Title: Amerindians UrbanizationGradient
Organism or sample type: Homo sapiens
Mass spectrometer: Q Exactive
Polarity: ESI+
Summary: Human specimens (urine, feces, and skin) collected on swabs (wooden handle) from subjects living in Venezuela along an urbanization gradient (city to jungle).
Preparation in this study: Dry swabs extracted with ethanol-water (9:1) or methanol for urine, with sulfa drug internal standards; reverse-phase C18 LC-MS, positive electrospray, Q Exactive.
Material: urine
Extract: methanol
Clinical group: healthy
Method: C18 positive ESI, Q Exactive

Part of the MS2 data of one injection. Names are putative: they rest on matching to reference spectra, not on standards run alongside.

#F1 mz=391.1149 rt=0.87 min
1) 57.0704: 0.05 (C4H9+)
2) 71.0859: 0.07 (C5H11+)
3) 86.0965: 0.04
4) 121.0284: 1.00 (C7H5O2+)
5) 122.0319: 0.04
6) 137.0596: 0.02
7) 140.0464: 0.02
8) 149.0234: 0.49 (C8H5O3+)
9) 155.0702: 0.03
10) 167.0341: 0.05 (C8H7O4+)
11) 196.0603: 0.13 (C9H10NO4+)
12) 199.0600: 0.07 (C9H11O5+)
13) 214.1256: 0.02
14) 215.0879: 0.03
15) 216.0636: 0.03
Ion formula C18H19N2O8+; adduct and structure open. (p = 0.98).
Possible structures for C9H9NO4 [2M+H]+ (probability): m-Hydroxyhippuric acid, O=C(O)CNC(=O)c1cccc(O)c1 30% | Salicyluric acid, O=C(O)CNC(=O)c1ccccc1O 18% | 4-Hydroxyhippuric acid, O=C(O)CNC(=O)c1ccc(O)cc1 18% | other 34%

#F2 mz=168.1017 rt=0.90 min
1) 65.0390: 0.12 (C5H5+)
2) 70.0654: 0.12 (C4H8N+ loss of C5H6O2)
3) 81.0700: 0.14 (C6H9+ loss of C3H5NO2)
4) 84.0809: 0.41 (C5H10N+ loss of C4H4O2)
5) 84.9598: 0.22
6) 93.0335: 0.42 (C6H5O+ loss of C3H9NO)
7) 94.0289: 0.11 (C5H4NO+ loss of C4H10O)
8) 95.0855: 0.10 (C7H11+ loss of C2H3NO2)
9) 96.0808: 0.15 (C6H10N+ loss of C3H4O2)
10) 98.0964: 0.19 (C6H12N+ loss of C3H2O2)
11) 100.0757: 0.14 (C5H10NO+ loss of C4H4O)
12) 107.0855: 0.17 (C8H11+ loss of CH3NO2)
13) 109.0648: 0.12 (C7H9O+ loss of C2H5NO)
14) 111.0441: 0.34 (C6H7O2+ loss of C3H7N)
15) 122.0601: 0.18 (C7H8NO+ loss of C2H6O)
16) 122.0964: 0.21 (C8H12N+ loss of CH2O2)
17) 123.0804: 0.15 (C8H11O+ loss of CH3NO)
18) 124.0758: 0.28 (C7H10NO+ loss of C2H4O)
19) 125.0597: 0.18 (C7H9O2+ loss of C2H5N)
20) 126.0550: 0.38 (C6H8NO2+ loss of C3H6)
21) 139.0866: 0.10
22) 140.0706: 0.29 (C7H10NO2+ loss of C2H4)
23) 140.1182: 0.10
24) 142.0863: 0.43 (C7H12NO2+ loss of C2H2)
25) 150.0551: 0.12
26) 150.0913: 1.00 (C9H12NO+ loss of H2O)
27) 151.0867: 0.17
28) 168.1017: 0.70 (C9H14NO2+ (precursor))
Ion formula C9H14NO2+; adduct and structure open. (p = 1.00)

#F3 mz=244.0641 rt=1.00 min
1) 60.0813: 0.03
2) 69.0702: 0.02
3) 70.0654: 0.02
4) 83.0493: 0.09 (C5H7O+)
5) 84.0809: 0.12 (C5H10N+)
6) 85.0285: 0.56 (C4H5O2+)
7) 86.0965: 0.06
8) 91.0543: 0.40 (C7H7+)
9) 101.0598: 0.03
10) 108.0113: 0.04 (C2H6NO2S+)
11) 109.0285: 0.08 (C6H5O2+)
12) 126.0220: 1.00 (C2H8NO3S+)
13) 130.0501: 0.02
14) 132.0444: 0.02
15) 142.0322: 0.09 (C6H8NOS+)
16) 153.1020: 0.03
17) 155.0162: 0.03
18) 163.0870: 0.02
19) 164.0707: 0.35 (C9H10NO2+ loss of CH4O2S)
20) 165.1024: 0.09
21) 170.0270: 0.03
22) 179.1190: 0.02
23) 185.0810: 0.16 (C9H13O4+ loss of CHNS)
24) 197.0927: 0.04
25) 198.1128: 0.02
26) 207.1139: 0.05
27) 225.1235: 0.06
28) 226.1081: 0.03
Ion C10H14NO4S+, likely [M+H]+ of C10H13NO4S; structure open. (p = 0.92).
Possible structures for C10H13NO4S [M+H]+ (probability): phenylacetyltaurine, O=C(Cc1ccccc1)NCCS(=O)(=O)O 45% | other 55%

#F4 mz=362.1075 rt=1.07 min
1) 70.0290: 0.04
2) 85.0286: 0.07 (C4H5O2+)
3) 86.0966: 0.12
4) 88.0394: 0.05
5) 93.0337: 0.03
6) 111.0441: 0.12 (C6H7O2+)
7) 116.0707: 0.08
8) 123.0439: 0.02
9) 125.0598: 0.26 (C7H9O2+)
10) 132.1021: 0.06
11) 141.0182: 0.05 (C6H5O4+)
12) 151.0391: 0.11 (C8H7O3+)
13) 151.0755: 0.09 (C9H11O2+)
14) 159.0293: 0.02
15) 160.0608: 0.04
16) 169.0497: 1.00 (C8H9O4+)
17) 169.0859: 0.02
18) 170.0534: 0.04
19) 171.0767: 0.03
20) 185.0555: 0.07
21) 185.0711: 0.07
22) 185.0829: 0.03
23) 186.0554: 0.03
24) 188.0709: 0.04 (C11H10NO2+)
25) 201.1235: 0.05
26) 203.0665: 0.02
27) 231.0609: 0.05
28) 247.1288: 0.05
Ion C14H20NO10+, likely [M+NH4]+ of C14H16O10; structure open. (p = 0.98)

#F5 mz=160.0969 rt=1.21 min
1) 57.0704: 0.83 (C4H9+)
2) 58.0737: 0.02
3) 71.0494: 0.03 (C4H7O+ loss of C3H7NO2)
4) 72.0811: 0.12
5) 76.0396: 1.00 (C2H6NO2+ loss of C5H8O)
6) 85.0649: 0.56 (C5H9O+ loss of C2H5NO2)
7) 100.0757: 0.11 (C5H10NO+ loss of C2H4O2)
8) 113.0596: 0.02
9) 113.9637: 0.07
10) 114.0913: 0.06 (C6H12NO+ loss of CH2O2)
11) 118.0651: 0.04
12) 118.0862: 0.03 (C5H12NO2+ loss of C2H2O)
13) 131.9742: 0.03
14) 132.0808: 0.03
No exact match. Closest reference: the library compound, CCCCC(=O)NCCC(=O)O ([M+H]+ 174.1125), shifted by -14.0157 (-CH2). That gives C7H13NO3 ([M+H]+). Treat the relationship as a lead only.

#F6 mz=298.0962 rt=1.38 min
1) 61.0111: 0.03 (C2H5S+)
2) 136.0618: 1.00 (C5H6N5+)
3) 145.0319: 0.02 (C6H9O2S+)
4) 155.0703: 0.02
5) 159.0427: 0.02
6) 190.0069: 0.02
7) 191.0689: 0.16
8) 192.0766: 0.05
9) 208.0176: 0.04
10) 222.0332: 0.06
11) 238.0281: 0.03
12) 239.0358: 0.03
13) 240.0438: 0.08
14) 280.0746: 0.04
Formula C11H15N5O3S, ion [M+H]+. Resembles 5'-methylthioadenosine (CSCC1OC(n2cnc3c(N)ncnc32)C(O)C1O) but not peak for peak; possibly an isomer. (Nucleosides, nucleotides, and analogues > 5-deoxyribonucleosides)

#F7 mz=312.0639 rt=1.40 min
1) 100.0757: 0.03
2) 190.0069: 0.09
3) 191.0689: 0.05
4) 208.0176: 0.62 (C8H6N3O2S+)
5) 209.0208: 0.02
6) 222.0333: 0.34 (C9H8N3O2S+ loss of C3H6O3)
7) 240.0437: 1.00 (C9H10N3O3S+ loss of C3H4O2)
8) 241.0465: 0.04
Ion C12H14N3O5S+, likely [M+H]+ of C12H13N3O5S; structure open. Class: Benzimidazoles. (p = 0.98).
Possible structures for C12H13N3O5S [M+H]+ (probability): COC(=O)Nc1nc2ccc(S(=O)CCC(=O)O)cc2[nH]1 (in silico) 21% | other 79%

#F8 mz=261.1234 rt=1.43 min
1) 70.0655: 0.45 (C4H8N+)
2) 84.0445: 0.05 (C4H6NO+)
3) 84.0809: 0.07
4) 86.0602: 0.06
5) 86.0966: 0.13
6) 91.0543: 0.05
7) 98.0601: 0.05
8) 102.0550: 0.04
9) 105.0700: 0.06
10) 107.0491: 0.19 (C7H7O+)
11) 120.0808: 0.13 (C8H10N+)
12) 132.1018: 0.06
13) 133.0648: 0.10
14) 135.0804: 0.05
15) 136.0757: 0.41 (C8H10NO+)
16) 137.0597: 0.04
17) 141.1021: 0.06 (C7H13N2O+)
18) 151.0754: 0.12
19) 155.0816: 0.09 (C7H11N2O2+)
20) 161.0597: 0.04
21) 169.1336: 0.11
22) 170.0587: 0.05
23) 179.0707: 0.04
24) 188.0705: 0.09
25) 197.1284: 1.00
26) 198.1318: 0.04
27) 233.1286: 0.08
28) 261.1233: 0.77 (C14H17N2O3+ (precursor))
Level 3: C14H16N2O3 | [M+H]+ | cyclo(tyrosyl-prolyl) or isomer | c1cc(O)ccc1CC1N=C(O)C2CCCN2C1=O. Compound class: Carboxylic acids and derivatives.

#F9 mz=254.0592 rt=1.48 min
1) 105.0335: 0.02
2) 137.0597: 0.02
3) 159.0427: 0.03
4) 191.0687: 0.06
5) 207.0097: 0.32 (C8H5N3O2S+•)
6) 209.0961: 0.04
7) 222.0333: 0.07 (C9H8N3O2S+ loss of CH4O)
8) 239.0359: 1.00 (C9H9N3O3S+•)
9) 240.0387: 0.05
10) 254.0592: 0.38 (C10H12N3O3S+ (precursor))
Ion formula probably C10H12N3O3S+. (p = 0.75)

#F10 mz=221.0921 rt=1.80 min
1) 74.0603: 0.04
2) 84.0445: 0.07 (C4H6NO+)
3) 90.0550: 0.04
4) 91.0543: 0.25 (C7H7+)
5) 92.0577: 0.03
6) 94.0652: 0.03
7) 100.0756: 0.04 (C5H10NO+)
8) 102.0550: 0.15 (C4H8NO2+)
9) 105.0335: 0.27 (C7H5O+)
10) 120.0809: 0.07 (C8H10N+)
11) 130.0652: 0.19 (C9H8N+ loss of C2H5NO3)
12) 132.0443: 0.08 (C8H6NO+ loss of C3H7NO2)
13) 136.0758: 0.03
14) 144.0806: 0.02
15) 146.0600: 0.02
16) 147.0442: 0.15 (C9H7O2+ loss of C2H6N2O)
17) 157.0763: 0.07 (C10H9N2+ loss of CH2O2 + H2O)
18) 158.0602: 0.34 (C10H8NO+ loss of CH5NO2)
19) 174.0909: 0.16
20) 174.1034: 0.02
21) 175.0865: 1.00 (C10H11N2O+ loss of CH2O2)
22) 176.0705: 0.06 (C10H10NO2+ loss of CH3NO)
23) 176.0896: 0.04
24) 180.0654: 0.04 (C9H10NO3+ loss of C2H3N)
25) 203.0818: 0.04
26) 203.1181: 0.04
27) 204.0657: 0.04
28) 221.0922: 0.29 (C11H13N2O3+ (precursor))
Ion C11H13N2O3+, likely [M+H]+ of C11H12N2O3; structure open. (p = 0.91).
Possible structures for C11H12N2O3 [M+H]+ (probability): Oxindolylalanine, NC(CC1C(=O)Nc2ccccc21)C(=O)O 45% | 5-hydroxy-l-tryptophan, NC(Cc1c[nH]c2ccc(O)cc12)C(=O)O 6% | other 49%

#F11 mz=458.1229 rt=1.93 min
1) 85.0286: 0.06 (C4H5O2+)
2) 113.0235: 0.02
3) 131.0341: 0.02
4) 190.0067: 0.04
5) 191.0689: 0.14 (C9H9N3O2+•)
6) 192.0767: 0.06 (C9H10N3O2+)
7) 208.0170: 0.19 (C8H6N3O2S+)
8) 222.0334: 0.24
9) 239.0360: 0.08
10) 240.0437: 0.86
11) 241.0468: 0.04
12) 250.0640: 0.05 (C11H12N3O2S+)
13) 282.0903: 1.00 (C12H16N3O3S+)
14) 283.0921: 0.06
15) 416.0759: 0.18 (C15H18N3O9S+ loss of C3H6)
16) 458.1231: 0.04 (C18H24N3O9S+ (precursor))
Ion C18H24N3O9S+, likely [M+H]+ of C18H23N3O9S; structure open. Class: Benzimidazoles. (p = 0.98).
Possible structures for C18H23N3O9S [M+H]+ (probability): CCCS(=O)c1ccc2nc(NC(=O)OC)n(C3OC(C(=O)O)C(O)C(O)C3O)c2c1 (in silico) 18% | other 82%

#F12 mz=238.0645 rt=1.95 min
1) 133.0634: 0.05
2) 134.0714: 0.04 (C7H8N3+)
3) 164.0278: 0.12 (C7H6N3S+ loss of C3H6O2)
4) 165.0356: 0.19 (C7H7N3S+•)
5) 166.0435: 0.76 (C7H8N3S+ loss of C3H4O2)
6) 167.0471: 0.02
7) 178.0434: 0.25 (C8H8N3S+ loss of C2H4O2)
8) 187.0741: 0.02
9) 220.0541: 0.25 (C10H10N3OS+ loss of H2O)
10) 238.0646: 1.00 (C10H12N3O2S+ (precursor))
Ion C10H12N3O2S+, likely [M+H]+ of C10H11N3O2S; structure open. Class: Benzimidazoles. (p = 0.99).
Possible structures for C10H11N3O2S [M+H]+ (probability): 3-[(6-amino-1H-benzimidazol-2-yl)sulfanyl]propanoic acid, Nc1ccc2nc(SCCC(=O)O)[nH]c2c1 24% | Nc1nc2ccc(SCCC(=O)O)cc2[nH]1 (in silico) 18% | other 58%

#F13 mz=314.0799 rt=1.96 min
1) 60.0812: 0.03
2) 70.0655: 0.02
3) 85.0285: 0.08 (C4H5O2+)
4) 88.0394: 0.03
5) 93.0700: 0.02
6) 107.0856: 0.04 (C8H11+)
7) 109.1012: 0.03
8) 125.0961: 0.03
9) 135.0804: 0.03
10) 149.0056: 0.05 (C8H5OS+)
11) 153.0911: 0.04 (C9H13O2+)
12) 159.0426: 0.05
13) 186.0413: 0.02
14) 191.0327: 0.03
15) 192.9953: 0.02
16) 209.0268: 0.20 (C10H9O3S+)
17) 221.9971: 0.06
18) 224.0127: 0.03
19) 238.0281: 0.23 (C9H8N3O3S+ loss of C3H8O2)
20) 282.0540: 1.00 (C11H12N3O4S+ loss of CH4O)
21) 283.0569: 0.05
22) 314.0799: 0.94 (C12H16N3O5S+ (precursor))
Ion C12H16N3O5S+, likely [M+H]+ of C12H15N3O5S; structure open. Class: Benzimidazoles. (p = 0.92).
Possible structures for C12H15N3O5S [M+H]+ (probability): COC(=O)Nc1nc2ccc(S(=O)(=O)CC(C)O)cc2[nH]1 48% | COC(=O)Nc1nc2ccc(S(=O)(=O)CCCO)cc2[nH]1 21% | other 31%

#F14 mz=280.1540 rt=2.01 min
1) 60.0812: 0.12 (C3H10N+ protonated trimethylamine)
2) 85.0285: 1.00 (C4H5O2+ acylcarnitine marker)
3) 91.0542: 0.06 (C7H7+ benzyl/tropylium)
4) 120.0114: 0.03
5) 144.1019: 0.03 (C7H14NO2+)
6) 148.1121: 0.03
7) 175.1230: 0.03
8) 221.0810: 0.10 (C12H13O4+ loss of C3H9N)
9) 280.1539: 0.45 (C15H22NO4+ (precursor))
Putatively Phenylacetyl-carnitine (C15H22NO4, [M]+): C[N+](C)(C)CC(CC(=O)O)OC(=O)Cc1ccccc1

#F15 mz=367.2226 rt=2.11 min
1) 72.0810: 0.02
2) 86.0965: 0.03
3) 100.0757: 1.00 (C5H10NO+)
4) 166.0863: 0.03
5) 169.1337: 0.56 (C9H17N2O+)
6) 173.1287: 0.03
7) 201.1233: 0.02
8) 268.1554: 0.03
9) 367.2231: 0.42 (C19H31N2O5+ (precursor))
Ion formula probably C19H31N2O5+. This ion alone may not settle the call. (p = 0.62)

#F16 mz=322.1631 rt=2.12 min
1) 70.0291: 0.02
2) 79.0544: 0.02
3) 85.0285: 0.05 (C4H5O2+)
4) 88.0393: 0.03
5) 91.0543: 0.04
6) 93.0699: 0.04
7) 96.0444: 1.00 (C5H6NO+)
8) 119.0856: 0.05 (C9H11+)
9) 120.0808: 0.26 (C8H10N+)
10) 130.0501: 0.03
11) 130.0651: 0.06 (C9H8N+)
12) 131.0854: 0.02
13) 137.0962: 0.05 (C9H13O+)
14) 144.0444: 0.03
15) 145.0480: 0.02
16) 158.0448: 0.03
17) 165.0910: 0.03
18) 166.0535: 0.05
19) 166.0862: 0.11 (C9H12NO2+)
20) 201.1123: 0.03
21) 208.0539: 0.08
22) 240.0542: 0.03
23) 259.1074: 0.09
24) 279.1031: 0.04
25) 280.1110: 0.45
26) 281.1133: 0.04
27) 284.0441: 0.03
28) 322.1641: 0.67 (C17H24NO5+ (precursor))
Ion formula C17H24NO5+; adduct and structure open. (p = 0.95)

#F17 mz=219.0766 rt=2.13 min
1) 72.0810: 0.08
2) 81.0700: 0.03
3) 84.0445: 0.08 (C4H6NO+)
4) 91.0543: 0.07 (C7H7+)
5) 95.0856: 0.09
6) 102.0550: 0.04
7) 103.0389: 0.04
8) 109.1012: 0.03
9) 119.0855: 0.03
10) 120.0808: 0.14 (C8H10N+ loss of C3HNO3)
11) 121.1012: 0.03
12) 131.0854: 0.03
13) 136.0757: 0.06 (C8H10NO+ loss of C3HNO2)
14) 137.0961: 0.06
15) 144.0444: 1.00 (C9H6NO+ loss of C2H5NO2)
16) 145.0479: 0.03
17) 145.0761: 0.05 (C9H9N2+ loss of C2H2O3)
18) 155.1067: 0.11
19) 156.0737: 0.03
20) 159.0816: 0.03
21) 159.0916: 0.03
22) 159.1168: 0.04
23) 160.0755: 0.03
24) 174.0676: 0.03
25) 185.1173: 0.03
26) 189.0908: 0.07
27) 201.1031: 0.11
28) 219.0788: 0.17 (C11H11N2O3+ (precursor))
Ion formula C11H11N2O3+; adduct and structure open. (p = 1.00)

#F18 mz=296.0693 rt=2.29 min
1) 55.0183: 0.03 (C3H3O+)
2) 160.0507: 0.04 (C8H6N3O+)
3) 190.0069: 0.17
4) 191.0144: 0.03
5) 192.0226: 0.39 (C8H6N3OS+)
6) 193.0259: 0.02
7) 204.0226: 0.31 (C9H6N3OS+ loss of C3H8O3)
8) 205.0256: 0.01
9) 218.0384: 0.05 (C10H8N3OS+ loss of C2H6O3)
10) 222.0332: 0.04 (C9H8N3O2S+ loss of C3H6O2)
11) 224.0489: 0.30 (C9H10N3O2S+ loss of C3H4O2)
12) 236.0488: 0.08 (C10H10N3O2S+ loss of C2H4O2)
13) 246.0331: 0.31 (C11H8N3O2S+ loss of CH6O2)
14) 264.0434: 0.66 (C11H10N3O3S+ loss of CH4O)
15) 265.0463: 0.03
16) 278.0588: 0.15 (C12H12N3O3S+ loss of H2O)
17) 296.0693: 1.00 (C12H14N3O4S+ (precursor))
Ion C12H14N3O4S+, likely [M+H]+ of C12H13N3O4S; structure open. Class: Benzimidazoles. (p = 0.99).
Possible structures for C12H13N3O4S [M+H]+ (probability): COC(=O)Nc1nc2ccc(SCCC(=O)O)cc2[nH]1 (in silico) 22% | other 78%

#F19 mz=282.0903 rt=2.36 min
1) 81.0700: 0.02
2) 85.0287: 0.02
3) 117.0572: 0.03
4) 123.0440: 0.02
5) 130.0497: 0.02
6) 136.0758: 0.31 (C8H10NO+)
7) 137.0599: 0.02
8) 143.0731: 0.03
9) 165.0546: 0.10 (C9H9O3+)
10) 176.1066: 0.02
11) 178.0866: 0.03
12) 182.0813: 0.09 (C9H12NO3+)
13) 207.0100: 0.05
14) 208.0176: 0.58 (C8H6N3O2S+ loss of C4H10O)
15) 209.0209: 0.03
16) 222.1102: 0.03
17) 223.9707: 0.23
18) 236.1273: 0.07
19) 239.0360: 0.08
20) 240.0438: 1.00 (C9H10N3O3S+ loss of C3H6)
21) 241.0466: 0.05
22) 250.0644: 0.12 (C11H12N3O2S+ loss of CH4O)
23) 265.9810: 0.24
24) 282.0903: 0.15 (C12H16N3O3S+ (precursor))
Albendazole oxide, CCC[S+]([O-])c1ccc2nc(NC(=O)OC)[nH]c2c1; C12H15N3O3S, [M+H]+. No standard was run. Class: Benzimidazoles. (p = 1.00).
Possible structures for C12H15N3O3S [M+H]+ (probability): Albendazole oxide, CCC[S+]([O-])c1ccc2nc(NC(=O)OC)[nH]c2c1 100% | other 0%

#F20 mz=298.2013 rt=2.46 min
1) 60.0812: 0.04
2) 79.0545: 0.04
3) 81.0701: 0.07 (C6H9+)
4) 84.0446: 0.07 (C4H6NO+)
5) 85.0286: 0.29 (C4H5O2+)
6) 88.0394: 0.05 (C3H6NO2+)
7) 88.0758: 0.06 (C4H10NO+)
8) 91.0542: 0.05 (C7H7+)
9) 93.0700: 0.05 (C7H9+)
10) 95.0856: 0.07 (C7H11+)
11) 105.0700: 0.04 (C8H9+)
12) 107.0855: 0.06 (C8H11+)
13) 109.0649: 0.05 (C7H9O+)
14) 117.0699: 0.09 (C9H9+)
15) 119.0856: 0.05 (C9H11+)
16) 130.0500: 0.19 (C5H8NO3+)
17) 131.0854: 0.04 (C10H11+)
18) 132.0114: 0.12
19) 138.0914: 0.10 (C8H12NO+)
20) 162.0221: 0.07
21) 168.0479: 0.21
22) 169.0517: 0.05
23) 234.1854: 0.04 (C15H24NO+ loss of CH2O2 + H2O)
24) 250.1799: 0.06 (C15H24NO2+ loss of CH4O2)
25) 262.1799: 0.17 (C16H24NO2+ loss of 2 H2O)
26) 280.1904: 1.00 (C16H26NO3+ loss of H2O)
27) 281.1940: 0.07
28) 298.2009: 0.41 (C16H28NO4+ (precursor))
Ion C16H28NO4+, likely [M+H]+ of C16H27NO4; structure open. (p = 0.83)
